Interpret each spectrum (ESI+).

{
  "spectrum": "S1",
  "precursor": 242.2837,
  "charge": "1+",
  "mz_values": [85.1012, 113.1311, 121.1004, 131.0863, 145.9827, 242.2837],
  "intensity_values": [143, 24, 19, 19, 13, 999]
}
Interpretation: Composition C16H36N+; not identified further. Class: Organonitrogen compounds. Eluted at 360 s.
Peaks:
- 242.2837 C16H36N+ precursor
- 85.1012 C6H13+

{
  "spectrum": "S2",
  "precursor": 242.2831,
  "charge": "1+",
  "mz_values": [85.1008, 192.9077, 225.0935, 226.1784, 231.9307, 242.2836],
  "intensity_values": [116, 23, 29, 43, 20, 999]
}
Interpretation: Composition C16H36N+; not identified further. Eluted at 401 s.
Peaks:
- 242.2836 C16H36N+ precursor
- 85.1008 C6H13+

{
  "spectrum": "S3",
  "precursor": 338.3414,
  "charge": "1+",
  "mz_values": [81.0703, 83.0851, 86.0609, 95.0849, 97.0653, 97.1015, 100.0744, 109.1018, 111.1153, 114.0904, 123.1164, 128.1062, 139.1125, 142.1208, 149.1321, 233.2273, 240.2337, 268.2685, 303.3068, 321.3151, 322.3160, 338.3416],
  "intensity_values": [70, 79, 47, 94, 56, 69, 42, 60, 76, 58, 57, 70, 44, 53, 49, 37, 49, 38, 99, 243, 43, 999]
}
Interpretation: Ion C22H44NO+, likely [M+H]+ of C22H43NO; structure open. Class: Fatty Acyls. Eluted at 445 s.
Peaks:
- 338.3416 C22H44NO+ precursor
- 321.3151 C22H41O+ (NH3 lost)
- 149.1321 C11H17+
- 139.1125 C9H15O+
- 128.1062 C7H14NO+
- 123.1164 C9H15+
- 114.0904 C6H12NO+
- 109.1018 C8H13+
- 97.1015 C7H13+
- 97.0653 C6H9O+
- 95.0849 C7H11+
- 86.0609 C4H8NO+
- 83.0851 C6H11+
- 81.0703 C6H9+

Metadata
Instrument: maXis
Run type: blank
Method: RP C18 LC-MS/MS positive, maXis qTOF
Dataset: AMG 500 antibiotics 09222016
Accession: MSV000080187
